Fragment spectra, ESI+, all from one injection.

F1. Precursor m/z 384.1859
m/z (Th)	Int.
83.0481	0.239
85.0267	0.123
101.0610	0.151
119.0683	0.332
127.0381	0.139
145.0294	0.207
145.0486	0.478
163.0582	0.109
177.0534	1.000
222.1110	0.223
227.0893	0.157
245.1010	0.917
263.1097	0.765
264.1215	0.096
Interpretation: The ion is C15H30NO10+. Class: Saccharolipids. Estimated probability 0.98. tR 1.7 min.
Peak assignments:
- 264.1215: C14H18NO4+
- 263.1097: C11H19O7+
- 222.1110: C12H16NO3+
- 177.0534: C10H9O3+
- 163.0582: C6H11O5+
- 145.0486: C6H9O4+
- 127.0381: C6H7O3+
- 119.0683: C5H11O3+
- 85.0267: C4H5O2+
- 83.0481: C5H7O+

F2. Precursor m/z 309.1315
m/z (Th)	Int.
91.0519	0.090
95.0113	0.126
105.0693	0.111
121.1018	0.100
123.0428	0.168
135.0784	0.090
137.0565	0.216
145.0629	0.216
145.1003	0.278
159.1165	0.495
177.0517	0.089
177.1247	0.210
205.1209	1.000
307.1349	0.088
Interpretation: The ion is C16H21O6+. Estimated probability 0.97. tR 1.9 min.
Peak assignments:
- 205.1209: C13H17O2+
- 177.1247: C12H17O+
- 177.0517: C10H9O3+
- 159.1165: C12H15+
- 145.1003: C11H13+
- 145.0629: C10H9O+
- 135.0784: C9H11O+
- 123.0428: C7H7O2+
- 105.0693: C8H9+
- 95.0113: C5H3O2+

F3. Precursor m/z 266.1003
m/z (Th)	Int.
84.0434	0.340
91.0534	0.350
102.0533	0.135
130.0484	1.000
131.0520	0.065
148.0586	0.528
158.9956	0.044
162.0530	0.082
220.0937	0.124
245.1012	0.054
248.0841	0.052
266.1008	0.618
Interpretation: Tentative: N-Phenylacetylglutamic acid (C13H15NO5, [M+H]+), O=C(O)CCC(NC(=O)Cc1ccccc1)C(=O)O, or a close isomer. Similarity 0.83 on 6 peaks. tR 1.9 min.
Peak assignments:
- 266.1008: C13H16NO5+ (precursor)
- 220.0937: C12H14NO3+
- 148.0586: C5H10NO4+
- 130.0484: C5H8NO3+
- 102.0533: C4H8NO2+
- 91.0534: C7H7+
- 84.0434: C4H6NO+

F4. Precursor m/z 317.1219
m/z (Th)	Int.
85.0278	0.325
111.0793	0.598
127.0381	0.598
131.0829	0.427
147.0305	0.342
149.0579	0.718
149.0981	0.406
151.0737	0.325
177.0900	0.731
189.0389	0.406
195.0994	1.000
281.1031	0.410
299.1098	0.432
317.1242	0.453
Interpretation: Best ion formula, uncertain: C14H21O8+. Estimated probability 0.58. tR 2.0 min.
Peak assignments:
- 299.1098: C14H19O7+
- 195.0994: C11H15O3+
- 189.0389: C7H9O6+
- 177.0900: C11H13O2+
- 151.0737: C9H11O2+
- 149.0579: C9H9O2+
- 131.0829: C10H11+
- 127.0381: C6H7O3+
- 111.0793: C7H11O+
- 85.0278: C4H5O2+

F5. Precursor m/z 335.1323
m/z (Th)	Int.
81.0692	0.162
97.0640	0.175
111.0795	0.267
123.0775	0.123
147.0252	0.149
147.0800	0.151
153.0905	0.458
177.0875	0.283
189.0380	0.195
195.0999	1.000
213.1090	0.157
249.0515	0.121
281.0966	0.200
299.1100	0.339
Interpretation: The ion is C14H23O9+. This ion alone may not settle the call. Estimated probability 0.95. tR 2.0 min.
Peak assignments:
- 299.1100: C14H19O7+
- 213.1090: C11H17O4+
- 195.0999: C11H15O3+
- 189.0380: C7H9O6+
- 153.0905: C9H13O2+
- 147.0800: C10H11O+
- 111.0795: C7H11O+
- 97.0640: C6H9O+
- 81.0692: C6H9+

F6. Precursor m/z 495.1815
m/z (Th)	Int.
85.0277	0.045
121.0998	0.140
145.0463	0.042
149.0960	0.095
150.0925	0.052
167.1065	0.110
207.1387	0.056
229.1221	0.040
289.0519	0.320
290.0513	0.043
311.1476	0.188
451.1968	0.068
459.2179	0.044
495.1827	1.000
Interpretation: Ion C22H32NaO11+, likely [M+Na]+ of C22H32O11; structure open. Estimated probability 0.91. tR 2.2 min.
Peak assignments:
- 495.1827: C22H32NaO11+ (precursor)
- 311.1476: C16H23O6+
- 229.1221: C15H17O2+
- 167.1065: C10H15O2+
- 149.0960: C10H13O+
- 145.0463: C4H10NaO4+
- 121.0998: C9H13+
- 85.0277: C4H5O2+

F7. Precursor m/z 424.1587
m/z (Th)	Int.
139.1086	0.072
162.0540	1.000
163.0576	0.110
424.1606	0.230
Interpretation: Formula C19H18FN9O2 ([M+H]+), rings plus double bonds: 15. No structure assigned. tR 2.3 min.
Peak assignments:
- 424.1606: C19H19FN9O2+ (precursor)
- 162.0540: C9H8NO2+

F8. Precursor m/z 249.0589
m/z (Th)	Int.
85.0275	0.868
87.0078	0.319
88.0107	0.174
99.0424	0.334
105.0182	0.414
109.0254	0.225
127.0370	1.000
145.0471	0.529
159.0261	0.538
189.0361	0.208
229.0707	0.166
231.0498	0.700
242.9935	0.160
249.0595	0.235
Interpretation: The ion is C9H13O8+. Estimated probability 0.96. tR 2.5 min.
Peak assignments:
- 249.0595: C9H13O8+ (precursor)
- 231.0498: C9H11O7+
- 189.0361: C7H9O6+
- 159.0261: C6H7O5+
- 145.0471: C6H9O4+
- 127.0370: C6H7O3+
- 105.0182: C3H5O4+
- 99.0424: C5H7O2+
- 87.0078: C3H3O3+
- 85.0275: C4H5O2+

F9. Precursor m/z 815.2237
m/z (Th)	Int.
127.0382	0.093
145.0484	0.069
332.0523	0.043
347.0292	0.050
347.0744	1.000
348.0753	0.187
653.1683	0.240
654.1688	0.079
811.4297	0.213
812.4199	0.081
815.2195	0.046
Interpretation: Ion C35H43O22+, likely [M+H]+ of C35H42O22; structure open. Estimated probability 0.91. tR 2.5 min.
Structure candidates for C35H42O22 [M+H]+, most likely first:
- 0.16 COc1cc(-c2oc3c(OC)c(O)cc(O)c3c(=O)c2OC2OC(COC(=O)CC(C)(O)CC(=O)OC3OC(CO)C(O)C(O)C3O)C(O)C(O)C2O)ccc1O
- 0.84 other
Peak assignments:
- 815.2195: C35H43O22+ (precursor)
- 653.1683: C29H33O17+
- 347.0744: C17H15O8+
- 145.0484: C6H9O4+
- 127.0382: C6H7O3+

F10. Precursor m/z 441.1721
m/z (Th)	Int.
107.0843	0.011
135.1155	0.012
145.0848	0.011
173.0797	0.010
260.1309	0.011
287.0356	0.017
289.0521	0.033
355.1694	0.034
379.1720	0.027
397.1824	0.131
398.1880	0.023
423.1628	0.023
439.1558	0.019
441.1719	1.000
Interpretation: Ion C19H30NaO10+, likely [M+Na]+ of C19H30O10; structure open. Estimated probability 0.95. tR 2.6 min.
Peak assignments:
- 441.1719: C19H30NaO10+ (precursor)
- 423.1628: C19H28NaO9+
- 397.1824: C18H30NaO8+
- 379.1720: C18H28NaO7+
- 355.1694: C16H28NaO7+
- 173.0797: C8H13O4+
- 145.0848: C7H13O3+
- 135.1155: C10H15+
- 107.0843: C8H11+

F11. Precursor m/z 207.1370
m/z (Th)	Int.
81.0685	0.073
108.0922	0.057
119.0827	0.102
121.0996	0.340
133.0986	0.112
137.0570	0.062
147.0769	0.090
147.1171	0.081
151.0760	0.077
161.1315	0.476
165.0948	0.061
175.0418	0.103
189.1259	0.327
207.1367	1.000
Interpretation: The ion is C13H19O2+. Estimated probability 1.00. tR 2.6 min.
Peak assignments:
- 207.1367: C13H19O2+ (precursor)
- 189.1259: C13H17O+
- 161.1315: C12H17+
- 147.1171: C11H15+
- 133.0986: C10H13+
- 121.0996: C9H13+
- 81.0685: C6H9+

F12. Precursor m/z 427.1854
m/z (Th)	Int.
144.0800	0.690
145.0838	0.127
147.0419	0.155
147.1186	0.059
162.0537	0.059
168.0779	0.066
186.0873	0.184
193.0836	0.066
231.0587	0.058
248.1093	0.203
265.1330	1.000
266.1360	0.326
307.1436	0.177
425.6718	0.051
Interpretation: Ion C23H27N2O6+, likely [M+H]+ of C23H26N2O6; structure open. Estimated probability 0.91. tR 3.2 min.
Structure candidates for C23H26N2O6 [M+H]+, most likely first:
- 0.23 O=C(NCCc1cn(C2OC(CO)C(O)C(O)C2O)c2ccccc12)c1ccccc1 (in silico)
- 0.77 other
Peak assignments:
- 307.1436: C19H19N2O2+
- 265.1330: C17H17N2O+
- 248.1093: C10H18NO6+
- 231.0587: C8H11N2O6+
- 193.0836: C11H13O3+
- 168.0779: C12H10N+
- 162.0537: C9H8NO2+
- 147.0419: C9H7O2+
- 144.0800: C10H10N+

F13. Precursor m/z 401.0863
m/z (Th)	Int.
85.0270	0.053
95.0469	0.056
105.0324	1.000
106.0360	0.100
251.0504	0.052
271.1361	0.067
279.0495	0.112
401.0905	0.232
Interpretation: The ion is C20H17O9+. This ion alone may not settle the call. Estimated probability 0.95. tR 3.2 min.
Peak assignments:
- 279.0495: C13H11O7+
- 105.0324: C7H5O+
- 95.0469: C6H7O+
- 85.0270: C4H5O2+

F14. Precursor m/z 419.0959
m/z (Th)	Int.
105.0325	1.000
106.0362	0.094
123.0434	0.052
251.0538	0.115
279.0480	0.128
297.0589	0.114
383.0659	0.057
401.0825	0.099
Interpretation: The ion is C20H19O10+. Class: Organooxygen compounds. Estimated probability 0.99. tR 3.2 min.
Peak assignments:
- 401.0825: C20H17O9+
- 297.0589: C13H13O8+
- 279.0480: C13H11O7+
- 251.0538: C12H11O6+
- 123.0434: C7H7O2+
- 105.0325: C7H5O+

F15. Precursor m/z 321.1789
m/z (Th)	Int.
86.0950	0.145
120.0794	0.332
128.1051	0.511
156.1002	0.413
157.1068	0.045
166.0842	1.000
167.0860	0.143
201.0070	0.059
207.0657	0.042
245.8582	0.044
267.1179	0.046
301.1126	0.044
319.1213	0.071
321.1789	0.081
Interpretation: Ion C17H25N2O4+, likely [M+H]+ of C17H24N2O4; structure open. Estimated probability 0.93. tR 3.4 min.
Structure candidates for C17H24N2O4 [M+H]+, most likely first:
- 0.20 CC(=O)NC(CC(C)C)C(=O)NC(Cc1ccccc1)C(=O)O
- 0.16 CCC(C)C(NC(C)=O)C(=O)NC(Cc1ccccc1)C(=O)O (in silico)
- 0.64 other
Peak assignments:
- 321.1789: C17H25N2O4+ (precursor)
- 166.0842: C9H12NO2+
- 156.1002: C8H14NO2+
- 128.1051: C7H14NO+
- 120.0794: C8H10N+
- 86.0950: C5H12N+

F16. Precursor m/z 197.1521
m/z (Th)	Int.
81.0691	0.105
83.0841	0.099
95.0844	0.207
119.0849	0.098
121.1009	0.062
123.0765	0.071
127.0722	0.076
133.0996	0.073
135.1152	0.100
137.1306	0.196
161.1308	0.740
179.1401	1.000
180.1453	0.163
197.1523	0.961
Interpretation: The ion is C12H21O2+. Estimated probability 1.00. tR 4.4 min.
Peak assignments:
- 197.1523: C12H21O2+ (precursor)
- 179.1401: C12H19O+
- 161.1308: C12H17+
- 137.1306: C10H17+
- 135.1152: C10H15+
- 133.0996: C10H13+
- 121.1009: C9H13+
- 119.0849: C9H11+
- 95.0844: C7H11+
- 83.0841: C6H11+
- 81.0691: C6H9+

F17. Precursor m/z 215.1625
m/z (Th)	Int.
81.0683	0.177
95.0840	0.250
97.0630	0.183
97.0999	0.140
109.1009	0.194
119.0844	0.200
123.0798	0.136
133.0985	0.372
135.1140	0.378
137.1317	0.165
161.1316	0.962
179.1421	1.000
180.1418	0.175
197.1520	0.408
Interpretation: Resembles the [M+H]+ spectrum of 3-hydroxylauric acid (CCCCCCCCCC(O)CC(=O)O, m/z 217.1798); the precursor differs by -H2. Formula C12H22O3, [M+H]+. The formula is firmer than the structure. tR 4.4 min.
Peak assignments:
- 197.1520: C12H21O2+
- 179.1421: C12H19O+
- 161.1316: C12H17+
- 137.1317: C10H17+
- 119.0844: C9H11+
- 109.1009: C8H13+
- 97.0999: C7H13+
- 97.0630: C6H9O+
- 95.0840: C7H11+
- 81.0683: C6H9+

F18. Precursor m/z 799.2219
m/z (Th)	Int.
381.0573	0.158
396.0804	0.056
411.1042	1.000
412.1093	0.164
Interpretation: The ion is C40H40NaO16+. Class: Flavonoids. Estimated probability 0.98. tR 4.6 min.

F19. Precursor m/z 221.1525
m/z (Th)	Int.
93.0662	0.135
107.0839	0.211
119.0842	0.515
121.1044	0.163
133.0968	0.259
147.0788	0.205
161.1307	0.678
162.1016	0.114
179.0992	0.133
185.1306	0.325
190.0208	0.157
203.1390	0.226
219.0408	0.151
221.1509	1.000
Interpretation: The ion is C14H21O2+. Estimated probability 0.97. tR 4.9 min.
Peak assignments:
- 221.1509: C14H21O2+ (precursor)
- 185.1306: C14H17+
- 161.1307: C12H17+
- 147.0788: C10H11O+
- 119.0842: C9H11+
- 107.0839: C8H11+

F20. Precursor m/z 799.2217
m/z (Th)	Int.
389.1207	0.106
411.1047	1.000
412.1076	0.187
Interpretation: The ion is C40H40NaO16+. Class: Flavonoids. Estimated probability 0.98. tR 6.0 min.

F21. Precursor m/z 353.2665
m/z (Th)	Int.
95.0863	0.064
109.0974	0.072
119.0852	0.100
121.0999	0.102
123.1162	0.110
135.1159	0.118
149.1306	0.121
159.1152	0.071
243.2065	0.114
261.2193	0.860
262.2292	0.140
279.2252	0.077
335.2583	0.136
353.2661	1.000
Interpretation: The ion is C21H37O4+. Estimated probability 1.00. tR 6.4 min.
Peak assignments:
- 353.2661: C21H37O4+ (precursor)
- 335.2583: C21H35O3+
- 261.2193: C18H29O+
- 243.2065: C18H27+
- 159.1152: C12H15+
- 149.1306: C11H17+
- 135.1159: C10H15+
- 123.1162: C9H15+
- 121.0999: C9H13+
- 119.0852: C9H11+

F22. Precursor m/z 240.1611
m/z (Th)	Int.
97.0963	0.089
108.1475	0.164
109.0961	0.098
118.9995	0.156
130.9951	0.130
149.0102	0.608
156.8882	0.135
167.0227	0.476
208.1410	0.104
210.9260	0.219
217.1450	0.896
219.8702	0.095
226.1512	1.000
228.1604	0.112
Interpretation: No annotation. tR 10.4 min.

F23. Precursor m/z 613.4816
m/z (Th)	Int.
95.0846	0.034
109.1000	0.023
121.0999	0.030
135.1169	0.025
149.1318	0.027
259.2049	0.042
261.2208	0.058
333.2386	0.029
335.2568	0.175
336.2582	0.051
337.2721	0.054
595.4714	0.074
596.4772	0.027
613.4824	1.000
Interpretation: The ion is C39H65O5+. Class: Glycerolipids. Estimated probability 1.00. tR 11.2 min.
Peak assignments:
- 613.4824: C39H65O5+ (precursor)
- 595.4714: C39H63O4+
- 337.2721: C21H37O3+
- 335.2568: C21H35O3+
- 333.2386: C21H33O3+
- 261.2208: C18H29O+
- 259.2049: C18H27O+
- 149.1318: C11H17+
- 135.1169: C10H15+
- 121.0999: C9H13+
- 109.1000: C8H13+
- 95.0846: C7H11+

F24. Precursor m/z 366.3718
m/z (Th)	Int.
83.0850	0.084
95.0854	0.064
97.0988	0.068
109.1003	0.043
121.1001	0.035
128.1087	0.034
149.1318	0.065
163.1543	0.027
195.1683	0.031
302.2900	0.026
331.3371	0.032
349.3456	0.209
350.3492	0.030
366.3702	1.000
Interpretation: The ion is C24H48NO+. Estimated probability 0.96. tR 12.2 min.
Peak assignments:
- 366.3702: C24H48NO+ (precursor)
- 349.3456: C24H45O+
- 149.1318: C11H17+
- 121.1001: C9H13+
- 109.1003: C8H13+
- 95.0854: C7H11+
- 83.0850: C6H11+

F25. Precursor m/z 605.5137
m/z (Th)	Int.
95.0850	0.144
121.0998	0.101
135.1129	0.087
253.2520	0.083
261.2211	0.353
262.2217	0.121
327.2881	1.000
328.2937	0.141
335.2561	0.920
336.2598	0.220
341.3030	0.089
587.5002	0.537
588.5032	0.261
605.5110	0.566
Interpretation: Ion C38H69O5+, likely [M+H]+ of C38H68O5; structure open. Class: Glycerolipids. Estimated probability 0.96. tR 12.5 min.
Peak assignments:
- 605.5110: C38H69O5+ (precursor)
- 587.5002: C38H67O4+
- 341.3030: C21H41O3+
- 335.2561: C21H35O3+
- 327.2881: C20H39O3+
- 261.2211: C18H29O+
- 253.2520: C17H33O+
- 121.0998: C9H13+
- 95.0850: C7H11+

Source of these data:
Source: Citrus sinensis
Mass spectrometer: maXis 4G
Preparation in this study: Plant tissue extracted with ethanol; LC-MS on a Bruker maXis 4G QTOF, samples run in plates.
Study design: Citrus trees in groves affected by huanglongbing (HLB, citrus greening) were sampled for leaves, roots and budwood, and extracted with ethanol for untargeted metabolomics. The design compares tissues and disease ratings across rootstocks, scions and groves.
Health: Survivor
Genotype: rootstock: Sour Orange
Material: Roots
Strain: Parson Brown
Hlb disease rating: 2.5
Title: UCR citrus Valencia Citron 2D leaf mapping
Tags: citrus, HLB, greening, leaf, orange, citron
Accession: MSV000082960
